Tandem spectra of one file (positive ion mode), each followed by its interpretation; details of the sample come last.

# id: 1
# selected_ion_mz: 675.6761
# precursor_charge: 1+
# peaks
mz = 338.3410 | height = 100 | annotation = C22H44NO+; mz = 321.3148 | height = 22 | annotation = C22H41O+; mz = 339.3469 | height = 18; mz = 303.3041 | height = 11 | annotation = C22H39+; mz = 355.2620 | height = 11; mz = 623.5034 | height = 5; mz = 322.3202 | height = 4; mz = 163.1458 | height = 4
$$$$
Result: Ion formula C44H87N2O2+; adduct and structure open. (p = 1.00). Retention 5.7 min.

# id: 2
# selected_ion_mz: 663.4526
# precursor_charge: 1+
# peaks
mz = 495.2649 | height = 100 | annotation = C30H40O4P+; mz = 551.3274 | height = 78 | annotation = C34H48O4P+; mz = 496.2695 | height = 39; mz = 607.3913 | height = 37 | annotation = C38H56O4P+; mz = 439.2021 | height = 30 | annotation = C26H32O4P+; mz = 552.3305 | height = 28; mz = 663.4559 | height = 20 | annotation = precursor; mz = 608.3940 | height = 18; mz = 383.1367 | height = 9; mz = 440.2073 | height = 8;
mz = 553.3363 | height = 5; mz = 497.2722 | height = 4
$$$$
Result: [M+H]+ of Tris(2,4-di-tert-butylphenyl)phosphate (C42H63O4P); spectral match. CC(C)(C)c1ccc(OP(=O)(Oc2ccc(C(C)(C)C)cc2C(C)(C)C)Oc2ccc(C(C)(C)C)cc2C(C)(C)C)c(C(C)(C)C)c1. Retention 7.7 min.

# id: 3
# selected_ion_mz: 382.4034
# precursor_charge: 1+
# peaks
mz = 382.4026 | height = 100 | annotation = precursor; mz = 340.3553 | height = 22 | annotation = C22H46NO+; mz = 341.3602 | height = 7; mz = 322.3462 | height = 2 | annotation = C22H44N+; mz = 380.3893 | height = 2; mz = 342.3587 | height = 1
$$$$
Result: Ion formula C25H52NO+; adduct and structure open. (p = 1.00). Retention 7.3 min.

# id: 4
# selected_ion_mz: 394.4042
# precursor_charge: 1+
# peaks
mz = 312.3248 | height = 100 | annotation = C20H42NO+; mz = 394.4043 | height = 46 | annotation = precursor; mz = 313.3291 | height = 21
$$$$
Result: Ion C26H52NO+, likely [M+H]+ of C26H51NO; structure open. Class: Fatty Acyls. (p = 0.94). Retention 6.8 min.
Ranked candidates for C26H51NO [M+H]+: CCCCCCCCCCCCCCCCCCCC(=O)NC1CCCCC1 (in silico) (17%) | other (83%)

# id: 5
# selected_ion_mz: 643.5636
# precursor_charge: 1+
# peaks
mz = 643.5641 | height = 100 | annotation = precursor; mz = 345.2769 | height = 19; mz = 641.5352 | height = 4; mz = 346.2780 | height = 3; mz = 601.5168 | height = 3 | annotation = C37H70NaO4+; mz = 321.2373 | height = 3; mz = 347.2776 | height = 2; mz = 602.5212 | height = 2; mz = 195.1735 | height = 1 | annotation = C13H23O+; mz = 171.1355 | height = 1;
mz = 640.5176 | height = 1; mz = 181.1593 | height = 1 | annotation = C12H21O+; mz = 325.3139 | height = 1; mz = 199.1686 | height = 1 | annotation = C12H23O2+
$$$$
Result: Ion C40H76NaO4+, likely [M+Na]+ of C40H76O4; structure open. (p = 0.90). Retention 7.5 min.
Ranked candidates for C40H76O4 [M+Na]+: 10-nonadecanoyloxyhenicos-11-enoic acid, CCCCCCCCCC=CC(CCCCCCCCC(=O)O)OC(=O)CCCCCCCCCCCCCCCCCC (44%) | other (56%)

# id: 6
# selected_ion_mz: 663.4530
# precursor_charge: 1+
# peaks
mz = 495.2647 | height = 100 | annotation = C30H40O4P+; mz = 551.3276 | height = 63 | annotation = C34H48O4P+; mz = 607.3904 | height = 36 | annotation = C38H56O4P+; mz = 496.2680 | height = 31; mz = 439.2015 | height = 30 | annotation = C26H32O4P+; mz = 552.3304 | height = 24; mz = 608.3934 | height = 16; mz = 663.4549 | height = 13 | annotation = precursor; mz = 440.2055 | height = 10; mz = 383.1396 | height = 9 | annotation = C22H24O4P+;
mz = 497.2721 | height = 6; mz = 553.3356 | height = 4
$$$$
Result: Putatively Tris(2,4-di-tert-butylphenyl)phosphate (C42H63O4P, [M+H]+): CC(C)(C)c1ccc(OP(=O)(Oc2ccc(C(C)(C)C)cc2C(C)(C)C)Oc2ccc(C(C)(C)C)cc2C(C)(C)C)c(C(C)(C)C)c1. Retention 7.8 min.

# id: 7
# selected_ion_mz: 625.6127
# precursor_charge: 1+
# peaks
mz = 313.3092 | height = 100 | annotation = C20H41O2+; mz = 295.2991 | height = 32 | annotation = C20H39O+; mz = 314.3123 | height = 27; mz = 331.3199 | height = 23 | annotation = C20H43O3+; mz = 622.0291 | height = 21; mz = 623.0319 | height = 17; mz = 277.2879 | height = 7 | annotation = C20H37+; mz = 296.3025 | height = 6; mz = 332.3229 | height = 5; mz = 624.0317 | height = 4
$$$$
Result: Ion formula C40H81O4+; adduct and structure open. (p = 0.94). Retention 6.1 min.

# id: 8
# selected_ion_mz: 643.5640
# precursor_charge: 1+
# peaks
mz = 643.5642 | height = 100 | annotation = precursor; mz = 345.2747 | height = 20 | annotation = C21H38NaO2+; mz = 346.2797 | height = 4; mz = 641.5342 | height = 3; mz = 601.5147 | height = 3 | annotation = C37H70NaO4+; mz = 181.1579 | height = 2 | annotation = C12H21O+; mz = 163.1438 | height = 2; mz = 348.3254 | height = 2; mz = 349.3333 | height = 1
$$$$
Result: Ion C40H76NaO4+, likely [M+Na]+ of C40H76O4; structure open. (p = 0.91). Retention 7.4 min.
Ranked candidates for C40H76O4 [M+Na]+: 10-nonadecanoyloxyhenicos-11-enoic acid, CCCCCCCCCC=CC(CCCCCCCCC(=O)O)OC(=O)CCCCCCCCCCCCCCCCCC (44%) | other (56%)

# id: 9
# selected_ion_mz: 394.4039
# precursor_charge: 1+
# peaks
mz = 394.4035 | height = 100 | annotation = precursor; mz = 312.3247 | height = 98 | annotation = C20H42NO+; mz = 313.3271 | height = 22
$$$$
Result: Ion C26H52NO+, likely [M+H]+ of C26H51NO; structure open. (p = 0.94). Retention 6.8 min.
Ranked candidates for C26H51NO [M+H]+: CCCCCCCCCCCCCCCCCCCC(=O)NC1CCCCC1 (in silico) (17%) | other (83%)

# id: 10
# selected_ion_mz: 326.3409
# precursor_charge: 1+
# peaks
mz = 326.3406 | height = 100 | annotation = precursor; mz = 256.2628 | height = 31 | annotation = C16H34NO+; mz = 257.2646 | height = 9; mz = 324.3236 | height = 6; mz = 163.1483 | height = 2 | annotation = C12H19+
$$$$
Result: Ion C21H44NO+, likely [M+H]+ of C21H43NO; structure open. (p = 0.99). Retention 5.6 min.

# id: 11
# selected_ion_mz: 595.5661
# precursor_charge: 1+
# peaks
mz = 281.2824 | height = 100 | annotation = C19H37O+; mz = 237.2200 | height = 50 | annotation = C16H29O+; mz = 219.2087 | height = 38; mz = 299.2935 | height = 36 | annotation = C19H39O2+; mz = 593.4394 | height = 33; mz = 223.2049 | height = 27 | annotation = C15H27O+; mz = 205.1934 | height = 26; mz = 255.2301 | height = 24 | annotation = C16H31O2+; mz = 282.2866 | height = 23; mz = 149.1305 | height = 21;
mz = 153.1251 | height = 18; mz = 263.2725 | height = 18 | annotation = C19H35+; mz = 151.1462 | height = 17; mz = 167.1413 | height = 17; mz = 163.1461 | height = 15; mz = 247.2417 | height = 14 | annotation = C18H31+; mz = 241.2149 | height = 10 | annotation = C15H29O2+; mz = 265.2521 | height = 9 | annotation = C18H33O+; mz = 177.1630 | height = 9 | annotation = C13H21+; mz = 220.2127 | height = 8;
mz = 238.2227 | height = 8; mz = 317.3024 | height = 8; mz = 165.1623 | height = 8; mz = 181.1578 | height = 8 | annotation = C12H21O+; mz = 256.2318 | height = 7; mz = 157.1217 | height = 7 | annotation = C9H17O2+; mz = 206.1989 | height = 7; mz = 300.2957 | height = 6
$$$$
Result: Ion formula C38H75O4+; adduct and structure open. Class: Fatty Acyls. (p = 1.00). Retention 6.4 min.

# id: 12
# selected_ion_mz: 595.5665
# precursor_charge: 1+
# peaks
mz = 281.2834 | height = 100 | annotation = C19H37O+; mz = 237.2198 | height = 48 | annotation = C16H29O+; mz = 299.2939 | height = 28 | annotation = C19H39O2+; mz = 255.2308 | height = 28 | annotation = C16H31O2+; mz = 219.2077 | height = 27; mz = 163.1468 | height = 26; mz = 149.1309 | height = 25; mz = 153.1255 | height = 24; mz = 265.2529 | height = 19 | annotation = C18H33O+; mz = 167.1399 | height = 18;
mz = 263.2740 | height = 17 | annotation = C19H35+; mz = 151.1458 | height = 16; mz = 181.1571 | height = 16; mz = 223.2049 | height = 15 | annotation = C15H27O+; mz = 247.2389 | height = 14; mz = 245.2257 | height = 13 | annotation = C18H29+; mz = 205.1936 | height = 13; mz = 282.2853 | height = 12; mz = 263.2358 | height = 11 | annotation = C18H31O+; mz = 241.2152 | height = 11 | annotation = C15H29O2+;
mz = 177.1636 | height = 11 | annotation = C13H21+; mz = 295.2980 | height = 10 | annotation = C20H39O+; mz = 165.1607 | height = 9; mz = 296.2997 | height = 9; mz = 238.2243 | height = 9; mz = 317.3041 | height = 8 | annotation = C19H41O3+; mz = 266.2577 | height = 8; mz = 299.0533 | height = 8
$$$$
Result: Ion formula C38H75O4+; adduct and structure open. Class: Fatty Acyls. (p = 1.00). Retention 7.1 min.

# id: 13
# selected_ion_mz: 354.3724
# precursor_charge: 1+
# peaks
mz = 354.3724 | height = 100 | annotation = precursor; mz = 312.3250 | height = 48 | annotation = C20H42NO+; mz = 284.2939 | height = 14 | annotation = C18H38NO+; mz = 313.3287 | height = 9; mz = 314.3338 | height = 2
$$$$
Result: Ion C23H48NO+, likely [M+H]+ of C23H47NO; structure open. (p = 0.92). Retention 6.2 min.
Ranked candidates for C23H47NO [M+H]+: N,N-dimethylhenicosanamide, CCCCCCCCCCCCCCCCCCCCC(=O)N(C)C (12%) | N-propan-2-ylicosanamide, CCCCCCCCCCCCCCCCCCCC(=O)NC(C)C (4%) | other (84%)

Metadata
Mass spectrometer: maXis
Preparation in this study: Chemically synthesized acyl ester mixtures; LC-MS/MS on Bruker maXis HD Q-ToF, Kinetex polar C18 column, water/acetonitrile with 0.1% formic acid gradient, positive mode.
Study design: Synthetic mixtures of acyl esters were made by esterification with fatty acids of different chain lengths and analysed by LC-MS/MS to create reference MS/MS spectra. These spectra support reverse metabolomics searches of public data. No biological comparison is designed.
Sample metadata: method: LC-MS/MS, maXis Q-ToF, positive mode; run type: standard; material: synthetic acyl ester mixture with fatty acid C20:0
Dataset: Synthetic mixtures of acyl esters
MassIVE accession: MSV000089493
